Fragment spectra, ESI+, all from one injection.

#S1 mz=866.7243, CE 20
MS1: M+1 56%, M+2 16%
+++ (above 50% of base peak) at m/z 569.4490, 571.4606, 572.4745.
++ (15-50%) at m/z 109.1046, 115.0557, 121.1060, 261.2217 [C18H29O+], 570.4622, 571.4208, 573.4719, 595.4648, 595.4942 [C36H67O6+], 597.4888 [C39H65O4+], 599.5079, 600.5195 [C35H70NO6+], 849.6887 [C55H93O6+], 849.7271, 850.7271, 866.7267 [C55H96NO6+ (precursor)].
+ (below 15%) at m/z 119.0878, 161.1247, 233.1931, 336.2640, 473.3787 [C34H49O+], 522.4435, 570.4841, 596.4658, 598.5036 [C35H68NO6+].
ID: The ion is C55H96NO6+. Eluted at 445 s.

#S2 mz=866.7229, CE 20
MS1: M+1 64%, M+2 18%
+++ (above 50% of base peak) at m/z 569.4532 [C37H61O4+], 571.4738 [C37H63O4+], 595.4743 [C39H63O4+].
++ (15-50%) at m/z 121.0989, 138.1293, 173.1260, 357.2930, 569.4806, 570.4382, 571.4456, 572.4729, 599.5021 [C39H67O4+], 599.5263 [C36H71O6+], 600.5032, 849.6835, 850.6992, 866.7314 [C55H96NO6+ (precursor)].
+ (below 15%) at m/z 135.1183, 153.1322, 159.1172 [C12H15+], 220.1429, 261.2261, 301.2422, 337.2624, 568.4518, 571.6708, 596.4899 [C35H66NO6+], 806.5572.
ID: The ion is C55H96NO6+. Likely class: Glycerolipids. Eluted at 446 s.

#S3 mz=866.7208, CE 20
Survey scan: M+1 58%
+++ (above 50% of base peak) at m/z 569.4570 [C37H61O4+], 571.4712 [C37H63O4+], 572.4734.
++ (15-50%) at m/z 113.0938, 121.1019, 263.1976, 567.4402 [C37H59O4+], 570.4689 [C33H64NO6+], 596.4733, 597.4811, 599.4841, 599.5072 [C39H67O4+], 849.6899 [C55H93O6+], 850.6876 [C54H92NO6+], 866.7267 [C55H96NO6+ (precursor)].
+ (below 15%) at m/z 107.0894, 123.1142, 137.1352, 149.1309, 217.2124, 261.2208 [C18H29O+], 337.2650, 493.4241 [C31H57O4+], 569.3900, 571.4316 [C36H59O5+], 595.4742 [C39H63O4+], 600.5069, 832.7245.
ID: The ion is C55H96NO6+. Eluted at 446 s.

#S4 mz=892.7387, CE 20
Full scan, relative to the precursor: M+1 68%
+++ (above 50% of base peak) at m/z 595.4677 [C39H63O4+], 597.4915 [C39H65O4+], 598.4860 [C38H64NO4+].
++ (15-50%) at m/z 261.2216 [C18H29O+], 596.4771, 875.7165 [C57H95O6+], 876.6996 [C56H94NO6+], 892.7292 [C57H98NO6+ (precursor)].
+ (below 15%) at m/z 107.0881, 119.0891, 121.1004, 133.1049, 135.1127, 147.1189, 161.1257, 163.1503, 173.1332 [C13H17+], 239.1960, 262.2209, 317.2401, 335.2539, 555.2359, 583.2182, 599.4811, 599.5068, 600.4933, 615.2518, 877.7131.
ID: The ion is C57H98NO6+. Eluted at 448 s.

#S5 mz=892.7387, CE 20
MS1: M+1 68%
+++ (above 50% of base peak) at m/z 597.4850 [C39H65O4+].
++ (15-50%) at m/z 261.2172, 595.4760 [C39H63O4+], 598.4901, 875.7161 [C57H95O6+], 892.7360 [C57H98NO6+ (precursor)].
+ (below 15%) at m/z 107.0850, 109.1010 [C8H13+], 119.0851, 121.1002, 135.1177, 149.1321, 159.1129, 161.1309, 173.1382, 175.1473, 243.2176, 259.2072, 262.2191, 263.2391, 317.2512, 555.2168, 596.4656 [C38H62NO4+], 596.4962, 599.4948, 876.6971, 876.7450, 877.7067.
ID: Level 3: TG 54:8 | C57H94O6 | [M+NH4]+. Sum composition; the individual chains are not resolved. Eluted at 449 s.

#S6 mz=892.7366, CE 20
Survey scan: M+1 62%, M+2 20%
+++ (above 50% of base peak) at m/z 597.4863 [C39H65O4+].
++ (15-50%) at m/z 595.4714 [C39H63O4+], 596.4740, 598.4860 [C38H64NO4+], 892.7364 [C57H98NO6+ (precursor)].
+ (below 15%) at m/z 105.0722, 107.0871, 109.1022 [C8H13+], 119.0890, 121.1027, 133.1011, 135.1182, 147.1201, 149.1358, 159.1200, 161.1343, 172.1197, 175.1475, 261.2201 [C18H29O+], 263.2307, 263.2432, 317.2451 [C21H33O2+], 335.2610, 599.4975, 875.6995, 875.7337, 876.7147, 877.7014.
ID: The ion is C57H98NO6+. Eluted at 449 s.

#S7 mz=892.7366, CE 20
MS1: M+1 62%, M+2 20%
+++ (above 50% of base peak) at m/z 597.4854 [C39H65O4+].
++ (15-50%) at m/z 595.4722 [C39H63O4+], 596.4762, 598.4902, 892.7339 [C57H98NO6+ (precursor)].
+ (below 15%) at m/z 107.0868, 109.1012, 121.1031, 123.1177, 133.1020, 135.1177, 145.1024, 147.1179 [C11H15+], 149.1348, 159.1176, 161.1299, 163.1465, 173.1342, 175.1506, 243.2067, 261.2221 [C18H29O+], 317.2539, 335.2611, 597.3926, 599.4974, 875.7161 [C57H95O6+], 876.7156, 877.7252.
ID: Level 3: TG 54:8 | C57H94O6 | [M+NH4]+. Sum composition; the individual chains are not resolved. Eluted at 450 s.

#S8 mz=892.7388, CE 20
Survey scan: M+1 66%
+++ (above 50% of base peak) at m/z 595.4695 [C39H63O4+], 597.4870 [C39H65O4+].
++ (15-50%) at m/z 596.4746, 598.4905, 875.7101 [C57H95O6+], 892.7390 [C57H98NO6+ (precursor)].
+ (below 15%) at m/z 107.0857, 109.1017 [C8H13+], 121.1002, 123.1161, 133.1023 [C10H13+], 135.1161, 137.1321, 145.0988, 147.1172 [C11H15+], 149.1326 [C11H17+], 159.1181, 161.1307, 243.2205, 261.2209 [C18H29O+], 263.2353, 317.2495 [C21H33O2+], 335.2617, 337.2751 [C21H37O3+], 599.4965, 600.5015, 876.7182, 877.7125.
ID: Lipid: TG 54:8 (C57H94O6, [M+NH4]+). Only the total of carbons and double bonds is known. Eluted at 450 s.

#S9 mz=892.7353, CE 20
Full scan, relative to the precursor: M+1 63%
+++ (above 50% of base peak) at m/z 597.4854 [C39H65O4+].
++ (15-50%) at m/z 595.4705 [C39H63O4+], 596.4754, 598.4897, 892.7369 [C57H98NO6+ (precursor)].
+ (below 15%) at m/z 107.0857, 109.0998 [C8H13+], 119.0871, 121.1033, 133.1012, 135.1181, 149.1330 [C11H17+], 161.1344, 163.1479, 173.1320, 243.2121, 259.2088, 261.2195 [C18H29O+], 263.2356, 317.2473, 335.2560 [C21H35O3+], 337.2708, 599.4787, 599.5034 [C39H67O4+], 857.6974, 875.6909, 875.7208, 876.7083 [C56H94NO6+].
ID: Level 3: TG 54:8 | C57H94O6 | [M+NH4]+. Sum composition; the individual chains are not resolved. Eluted at 452 s.

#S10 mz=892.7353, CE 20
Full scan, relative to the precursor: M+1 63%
+++ (above 50% of base peak) at m/z 597.4869 [C39H65O4+].
++ (15-50%) at m/z 595.4701 [C39H63O4+], 596.4733, 598.4907, 875.7100 [C57H95O6+], 892.7383 [C57H98NO6+ (precursor)].
+ (below 15%) at m/z 107.0873, 109.1008, 121.1008, 133.1021, 135.1185, 147.1166, 149.1331 [C11H17+], 161.1334, 173.1349, 175.1489, 243.2121, 259.2079, 261.2196 [C18H29O+], 263.2323, 317.2469 [C21H33O2+], 335.2585, 337.2684, 599.4840, 599.5090, 857.7023, 876.7179, 877.7150.
ID: [M+NH4]+ of TG 54:8, C57H94O6 (rule-based lipid annotation). Only the total of carbons and double bonds is known. Eluted at 453 s.

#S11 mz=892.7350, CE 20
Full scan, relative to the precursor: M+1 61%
+++ (above 50% of base peak) at m/z 597.4865 [C39H65O4+].
++ (15-50%) at m/z 595.4680 [C39H63O4+], 596.4714, 598.4835 [C38H64NO4+], 875.7139 [C57H95O6+], 892.7328 [C57H98NO6+ (precursor)].
+ (below 15%) at m/z 107.0860, 109.1054, 121.1021, 133.1029, 135.1108, 135.1199, 147.1167, 149.1349, 161.1290, 243.2095, 261.2235, 262.2172 [C17H28NO+], 317.2442, 335.2657, 337.2744, 597.4180, 599.4954, 857.7039 [C57H93O5+], 858.7291, 875.6846, 876.7094 [C56H94NO6+], 877.7023.
ID: The ion is C57H98NO6+. Eluted at 454 s.

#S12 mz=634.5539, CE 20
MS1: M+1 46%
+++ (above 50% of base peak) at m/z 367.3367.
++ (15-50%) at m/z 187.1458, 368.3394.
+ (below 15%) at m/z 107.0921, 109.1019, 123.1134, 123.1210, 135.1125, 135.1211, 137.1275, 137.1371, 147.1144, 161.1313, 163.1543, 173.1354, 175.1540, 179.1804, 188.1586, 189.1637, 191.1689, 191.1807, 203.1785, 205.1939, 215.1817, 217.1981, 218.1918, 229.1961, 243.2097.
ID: No annotation. Eluted at 454 s.

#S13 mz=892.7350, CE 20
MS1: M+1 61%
+++ (above 50% of base peak) at m/z 597.4835 [C39H65O4+], 892.7310 [C57H98NO6+ (precursor)].
++ (15-50%) at m/z 261.2202 [C18H29O+], 595.4719 [C39H63O4+], 596.4732, 598.4813 [C38H64NO4+], 875.7128 [C57H95O6+].
+ (below 15%) at m/z 107.0859, 119.0884, 121.1042, 123.1147, 125.0923, 133.0933, 135.1140, 149.1332 [C11H17+], 161.1344, 173.1300, 243.2086, 259.2011, 263.2437, 317.2528, 335.2519, 337.2730, 555.2345, 599.4980 [C39H67O4+], 763.5958, 876.7170, 877.7122.
ID: The ion is C57H98NO6+. Eluted at 454 s.

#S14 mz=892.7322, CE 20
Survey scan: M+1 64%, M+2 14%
+++ (above 50% of base peak) at m/z 595.4703 [C39H63O4+], 595.5370, 597.4609, 597.4910 [C39H65O4+], 615.2303, 892.7242.
++ (15-50%) at m/z 135.1082, 137.1364, 159.1178 [C12H15+], 175.1501, 555.2176, 556.2208, 583.1926, 583.2258, 596.4609, 597.6348 [C43H81+], 598.4773, 598.5028 [C35H68NO6+], 616.2333, 617.2341, 875.7209.
+ (below 15%) at m/z 107.0515, 199.1669, 335.2606, 482.1975, 584.2265, 596.4952, 752.3911.
ID: Level 4: C57H98NO6+. Eluted at 456 s.

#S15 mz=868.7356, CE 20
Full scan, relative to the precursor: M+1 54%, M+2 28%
+++ (above 50% of base peak) at m/z 571.4587, 573.4913 [C37H65O4+], 598.4915.
++ (15-50%) at m/z 109.1056, 149.1312 [C11H17+], 261.2275, 262.2272, 263.2404, 571.4836, 572.3555, 572.4868 [C33H66NO6+], 573.4617, 574.5002 [C33H68NO6+], 592.2678, 593.2805, 597.4785, 615.5251, 851.7162 [C55H95O6+], 852.7032 [C54H94NO6+], 868.7253.
+ (below 15%) at m/z 140.0774, 259.2105, 533.2399, 572.4586, 574.4683, 575.4894, 599.5087, 600.5190 [C35H70NO6+].
ID: The ion is C55H98NO6+. Eluted at 461 s.

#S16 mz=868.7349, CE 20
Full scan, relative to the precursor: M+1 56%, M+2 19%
+++ (above 50% of base peak) at m/z 573.4902 [C37H65O4+], 574.4885.
++ (15-50%) at m/z 135.1142, 240.2448, 571.4583, 571.4835, 572.4805, 595.4688 [C39H63O4+], 597.4803, 597.5074 [C36H69O6+], 598.4854 [C38H64NO4+], 602.4890, 868.7289 [C55H98NO6+ (precursor)].
+ (below 15%) at m/z 109.0955, 121.1036, 149.1344, 261.2187, 261.2289, 336.2627, 337.2620, 533.2448, 574.4097 [C34H56NO6+], 574.4356, 593.2773, 599.4902, 600.5081, 833.6837, 851.7245.
ID: The ion is C55H98NO6+. Eluted at 462 s.

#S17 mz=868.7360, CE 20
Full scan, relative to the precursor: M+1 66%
+++ (above 50% of base peak) at m/z 573.4851 [C37H65O4+].
++ (15-50%) at m/z 571.4732 [C37H63O4+], 574.4836 [C36H64NO4+], 595.4662, 596.4744, 868.7326 [C55H98NO6+ (precursor)].
+ (below 15%) at m/z 121.0892, 121.0998, 147.1187, 159.1169 [C12H15+], 243.2141, 261.2227 [C18H29O+], 262.2264, 317.2512, 491.2386, 572.4633 [C36H62NO4+], 572.4932, 574.5230 [C37H68NO3+], 575.4944, 595.4918 [C36H67O6+], 597.4682, 597.4888 [C39H65O4+], 598.4827 [C38H64NO4+], 599.4990 [C39H67O4+], 851.7164 [C55H95O6+], 852.6739, 852.7362, 853.7156.
ID: The ion is C55H98NO6+. Eluted at 463 s.

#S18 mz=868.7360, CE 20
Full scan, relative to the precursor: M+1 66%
+++ (above 50% of base peak) at m/z 573.4870 [C37H65O4+].
++ (15-50%) at m/z 261.2202 [C18H29O+], 574.4924, 595.4696 [C39H63O4+], 596.4756, 597.4794, 868.7383 [C55H98NO6+ (precursor)].
+ (below 15%) at m/z 109.1029, 119.0877, 121.1020, 133.1004 [C10H13+], 135.1201, 145.1027, 149.1337, 161.1283, 239.2402, 335.2553, 571.4717 [C37H63O4+], 573.3994, 575.4876, 575.5202, 596.4440, 598.4909, 599.4979 [C39H67O4+], 851.7103 [C55H95O6+], 852.6832, 852.7199, 853.7170.
ID: [M+NH4]+ of TG 52:6, C55H94O6 (rule-based lipid annotation). Only the total of carbons and double bonds is known. Eluted at 464 s.

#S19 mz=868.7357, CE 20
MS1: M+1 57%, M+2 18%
+++ (above 50% of base peak) at m/z 573.4858 [C37H65O4+].
++ (15-50%) at m/z 261.2211 [C18H29O+], 574.4904, 595.4691 [C39H63O4+], 868.7347 [C55H98NO6+ (precursor)].
+ (below 15%) at m/z 107.0859, 109.1016, 121.1021, 135.1147, 145.1006, 147.1194, 149.1379, 173.1328, 175.1500, 239.2388, 243.2141, 259.2034, 313.2726 [C19H37O3+], 317.2436, 335.2572, 574.4261, 575.5012 [C37H67O4+], 596.4575, 596.4832 [C35H66NO6+], 597.4773, 598.4769, 851.7092 [C55H95O6+], 852.7136 [C54H94NO6+].
ID: [M+NH4]+ of TG 52:6, C55H94O6 (rule-based lipid annotation). Only the total of carbons and double bonds is known. Eluted at 464 s.

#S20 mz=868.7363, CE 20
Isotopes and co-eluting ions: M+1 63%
+++ (above 50% of base peak) at m/z 573.4843 [C37H65O4+], 595.4714 [C39H63O4+].
++ (15-50%) at m/z 261.2206 [C18H29O+], 574.4923, 596.4738, 868.7361 [C55H98NO6+ (precursor)].
+ (below 15%) at m/z 107.0842, 109.1019 [C8H13+], 121.1025, 123.1191, 131.0865, 135.1174, 147.1199, 149.1321 [C11H17+], 173.1348, 239.2370, 243.2076, 259.2115, 313.2729 [C19H37O3+], 317.2455 [C21H33O2+], 335.2589, 571.4874, 575.4939, 597.4896 [C39H65O4+], 851.7122 [C55H95O6+], 852.6445, 852.7249, 853.7056.
ID: triacylglycerol; TG 52:6; C55H94O6; [M+NH4]+. Sum composition; the individual chains are not resolved. Eluted at 466 s.

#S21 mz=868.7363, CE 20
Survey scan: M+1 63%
+++ (above 50% of base peak) at m/z 573.4874 [C37H65O4+], 595.4705 [C39H63O4+].
++ (15-50%) at m/z 261.2223 [C18H29O+], 574.4930, 596.4760, 868.7270.
+ (below 15%) at m/z 105.0659, 109.1034, 121.1036, 123.1145, 131.0890, 133.1026, 135.1186, 149.1348, 243.2106 [C18H27+], 262.2260, 313.2759, 317.2316, 317.2480 [C21H33O2+], 335.2635, 571.4677, 574.3846, 575.4960, 593.2732, 597.4716, 851.7059 [C55H95O6+], 852.7239, 853.7109.
ID: triacylglycerol; TG 52:6; C55H94O6; [M+NH4]+. Sum composition; the individual chains are not resolved. Eluted at 467 s.

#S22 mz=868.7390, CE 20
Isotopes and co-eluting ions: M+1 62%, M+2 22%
+++ (above 50% of base peak) at m/z 573.4847 [C37H65O4+], 595.4705 [C39H63O4+].
++ (15-50%) at m/z 317.2431, 574.4923, 596.4725, 597.4718, 868.7443 [C55H98NO6+ (precursor)].
+ (below 15%) at m/z 107.0843, 109.1003 [C8H13+], 119.0862 [C9H11+], 121.1027, 123.1183, 133.1020, 135.1176, 145.1015, 173.1349, 259.2038, 261.2228 [C18H29O+], 313.2853, 533.2537, 571.4626, 575.4808, 575.5052 [C37H67O4+], 593.2698, 596.5021 [C39H66NO3+], 851.7123 [C55H95O6+], 852.7083 [C54H94NO6+], 853.7181.
ID: [M+NH4]+ of TG 52:6, C55H94O6 (rule-based lipid annotation). Eluted at 468 s.

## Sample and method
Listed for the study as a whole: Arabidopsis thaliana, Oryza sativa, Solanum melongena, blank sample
Acquired on: Waters XEVO-G2QTOF
Title: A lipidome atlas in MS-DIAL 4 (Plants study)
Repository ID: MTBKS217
